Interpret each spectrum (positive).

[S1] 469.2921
s (20-100%): 98.9841 [H4O4P+]; 155.0103 [C3H8O5P+]
m (5-20%): 57.0339 [C3H5O+]; 69.0701 [C5H9+]; 83.0857 [C6H11+]; 97.1012 [C7H13+]; 173.0208 [C3H10O6P+]; 229.0470 [C6H14O7P+]
Annotation?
[M+H]+ of LPG O-16:1, C22H45O8P. Estimated probability 0.93. Observed at 6.6 min.

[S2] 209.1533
s (20-100%): 81.0700 [C6H9+]; 84.9602; 93.0697 [C7H9+]; 95.0854 [C7H11+]; 107.0855 [C8H11+]; 109.1013 [C8H13+]; 117.9597; 149.1324 [C11H17+]; 173.1331 [C13H17+]; 191.1431 [C13H19O+]; 209.1531 [C13H21O2+ (precursor)]
m (5-20%): 55.0548 [C4H7+]; 67.0547 [C5H7+]; 69.0703 [C5H9+]; 121.1016 [C9H13+]; 135.0806 [C9H11O+]; 147.1171 [C11H15+]
w (0-5%): 79.0548 [C6H7+]; 135.1167 [C10H15+]; 149.0606; 149.8094; 163.1485 [C12H19+]
What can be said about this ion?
Ion formula C13H21O2+; adduct and structure open. Estimated probability 1.00. Observed at 6.7 min.

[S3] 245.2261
s (20-100%): 81.0699 [C6H9+]; 93.0701 [C7H9+]; 95.0853 [C7H11+]; 107.0857 [C8H11+]; 109.1010 [C8H13+]; 121.1012 [C9H13+]; 135.1167 [C10H15+]; 147.1171 [C11H15+]; 149.1325 [C11H17+]; 163.1470; 175.1481 [C13H19+]; 189.1639 [C14H21+]; 227.1792; 245.2257 [C18H29+ (precursor)]
m (5-20%): 69.0704 [C5H9+]; 79.0541 [C6H7+]; 97.1011 [C7H13+]; 105.0699 [C8H9+]; 119.0853 [C9H11+]; 119.8850; 123.1163 [C9H15+]; 133.1013 [C10H13+]; 137.1327 [C10H17+]; 145.1013 [C11H13+]; 171.1166; 199.1472; 203.1790 [C15H23+]
Which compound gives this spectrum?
Ion formula C18H29+; adduct and structure open. Estimated probability 1.00. Observed at 6.7 min.

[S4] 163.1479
s (20-100%): 72.9373; 81.0700 [C6H9+]; 93.0698 [C7H9+]; 95.0854 [C7H11+]; 107.0854 [C8H11+]; 113.9636; 121.1012 [C9H13+]; 131.9742; 163.1479 [C12H19+ (precursor)]
m (5-20%): 67.0545 [C5H7+]; 69.0702 [C5H9+]; 79.0544 [C6H7+]; 83.0855 [C6H11+]; 90.9476; 100.0242; 105.0334; 122.0964; 135.1167 [C10H15+]
w (0-5%): 119.0856 [C9H11+]; 140.9719
Annotation?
Ion formula C12H19+; adduct and structure open. Estimated probability 0.99. Observed at 6.7 min.

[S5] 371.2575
s (20-100%): 81.0700 [C6H9+]; 371.2571 [C24H35O3+ (precursor)]
m (5-20%): 91.0574; 135.1169 [C10H15+]; 285.0078
w (0-5%): 51.9196; 92.1162; 93.0696 [C7H9+]; 95.0860 [C7H11+]; 107.0855 [C8H11+]; 142.9616; 186.1456
What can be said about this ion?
Ion formula C24H35O3+; adduct and structure open. Estimated probability 0.92. Observed at 6.8 min.

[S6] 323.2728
s (20-100%): 323.2732 [C24H35+ (precursor)]
m (5-20%): 81.0700 [C6H9+]; 95.0855 [C7H11+]; 107.0854 [C8H11+]; 109.1011 [C8H13+]; 121.1013 [C9H13+]; 123.1166 [C9H15+]; 133.1010 [C10H13+]; 135.1166 [C10H15+]; 147.1166 [C11H15+]; 159.1166 [C12H15+]; 161.1324 [C12H17+]; 173.1327 [C13H17+]; 187.1481 [C14H19+]; 199.1481 [C15H19+]; 213.1633 [C16H21+]; 215.1800 [C16H23+]; 227.1797 [C17H23+]; 241.1957 [C18H25+]
w (0-5%): 67.0545 [C5H7+]; 83.0854 [C6H11+]; 93.0700 [C7H9+]; 105.0699 [C8H9+]; 119.0855 [C9H11+]; 131.0855 [C10H11+]; 145.1012 [C11H13+]; 149.1325 [C11H17+]; 157.1010 [C12H13+]; 171.1169 [C13H15+]; 175.1481 [C13H19+]; 185.1326 [C14H17+]; 189.1639 [C14H21+]; 201.1642 [C15H21+]; 229.1962; 253.1935; 267.2110 [C20H27+]
Best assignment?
Ion formula C24H35+; adduct and structure open. Estimated probability 0.94. Observed at 6.8 min.

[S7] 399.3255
s (20-100%): 81.0700 [C6H9+]; 95.0855 [C7H11+]; 109.1010 [C8H13+]; 121.1014 [C9H13+]; 135.1168 [C10H15+]; 147.1168 [C11H15+]; 161.1324 [C12H17+]; 399.3259 [C27H43O2+ (precursor)]
m (5-20%): 93.0698 [C7H9+]; 97.1014 [C7H13+]; 105.0701 [C8H9+]; 107.0855 [C8H11+]; 119.0857 [C9H11+]; 123.1166 [C9H15+]; 133.1013 [C10H13+]; 145.1012 [C11H13+]; 149.1323 [C11H17+]; 159.1169 [C12H15+]; 163.1480 [C12H19+]; 175.1479 [C13H19+]; 189.1633 [C14H21+]; 215.1792 [C16H23+]; 229.1957 [C17H25+]; 263.2006 [C17H27O2+]; 289.2158 [C19H29O2+]; 317.2477 [C21H33O2+]
w (0-5%): 67.0545 [C5H7+]; 83.0857 [C6H11+]; 131.0856; 173.1323 [C13H17+]; 187.1476 [C14H19+]; 195.1379 [C12H19O2+]; 201.1640 [C15H21+]; 203.1794 [C15H23+]; 243.2123; 303.2307 [C20H31O2+]
What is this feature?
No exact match. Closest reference: ChenoDeoxyCholic acid, CC(CCC(=O)O)C1CCC2C3C(O)CC4CC(O)CCC4(C)C3CCC12C ([M+H-2H2O]+ 357.2788), shifted by +42.0470 (+C3H6). That gives C27H43O2+. The formula is firmer than the structure. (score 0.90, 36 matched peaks). Observed at 6.8 min.

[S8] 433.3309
s (20-100%): 255.2104 [C19H27+]; 273.2207 [C19H29O+]; 415.3200 [C27H43O3+]
m (5-20%): 113.0597 [C6H9O2+]; 147.1165 [C11H15+]; 159.1170 [C12H15+]; 161.1327 [C12H17+]; 173.1324 [C13H17+]; 256.2144; 274.2252; 357.2789 [C24H37O2+]; 433.3312 [C27H45O4+ (precursor)]
w (0-5%): 85.0649 [C5H9O+]
Which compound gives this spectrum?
Ion formula C27H45O4+; adduct and structure open. Estimated probability 1.00. Observed at 6.8 min.

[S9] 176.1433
s (20-100%): 176.1430 [C12H18N+ (precursor)]
m (5-20%): 134.0962 [C9H12N+]
w (0-5%): 119.0850 [C9H11+]; 121.1011 [C9H13+]; 133.1004 [C10H13+]; 135.0441; 135.1164 [C10H15+]; 143.9476
Identity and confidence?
Ion formula C12H18N+; adduct and structure open. Estimated probability 0.99. Observed at 6.9 min.

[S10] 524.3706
s (20-100%): 86.0965 [C5H12N+]; 104.1069 [C5H14NO+]; 184.0732 [C5H15NO4P+]
m (5-20%): 60.0812 [C3H10N+]; 124.9997 [C2H6O4P+]; 524.3749 [C26H55NO7P+ (precursor)]
Annotation?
lysophosphatidylcholine; LPC 18:0; C26H54NO7P; [M+H]+. The spectrum gives chain length, not branching or attachment site. Observed at 6.9 min.

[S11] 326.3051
s (20-100%): 60.0448 [C2H6NO+]; 81.0701 [C6H9+]; 95.0854 [C7H11+]; 266.2843 [C18H36N+]; 326.3048 [C20H40NO2+ (precursor)]
m (5-20%): 67.0545 [C5H7+]; 69.0701 [C5H9+]; 83.0853 [C6H11+]; 95.0160; 97.1013 [C7H13+]; 109.1013 [C8H13+]; 284.2944 [C18H38NO+]; 308.2949 [C20H38NO+]
w (0-5%): 65.0917; 87.9952; 95.0223; 139.1331; 150.0853; 312.0636
Which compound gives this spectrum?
Ion formula C20H40NO2+; adduct and structure open. Estimated probability 1.00. Observed at 6.9 min.

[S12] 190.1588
s (20-100%): 148.1118 [C10H14N+]; 149.0232; 190.1585 [C13H20N+ (precursor)]
m (5-20%): 95.0856 [C7H11+]; 121.1013 [C9H13+]
w (0-5%): 91.0534 [C7H7+]; 91.0618; 107.0853 [C8H11+]; 108.0561; 134.0950; 149.0823; 160.8390; 166.0189; 173.0821; 174.1285 [C12H16N+]
Annotation?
Ion formula C13H20N+; adduct and structure open. Estimated probability 1.00. Observed at 7.1 min.
Possible structures for C13H19N [M+H]+ (probability): 0.04 3,3-dimethyl-6-propan-2-yl-1,2-dihydroindole, CC(C)c1ccc2c(c1)NCC2(C)C | 0.04 2-methyl-8-propan-2-yl-1,2,3,4-tetrahydroquinoline, CC1CCc2cccc(C(C)C)c2N1 | 0.04 3,3-dimethyl-7-propan-2-yl-1,2-dihydroindole, CC(C)c1cccc2c1NCC2(C)C | 0.88 not listed

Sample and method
Source: Rattus norvegicus
Mass spectrometer: Q Exactive
Study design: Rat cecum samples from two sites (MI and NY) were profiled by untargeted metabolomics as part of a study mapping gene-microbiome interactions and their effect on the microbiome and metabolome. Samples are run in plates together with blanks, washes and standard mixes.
Extract: 50% MeOH
Setting: site MI
Material: cecum
Method: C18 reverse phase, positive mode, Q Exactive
Title: CMI - SEED - Cecum Metabolomics
Keywords: rat, cecum, SEED, CMI
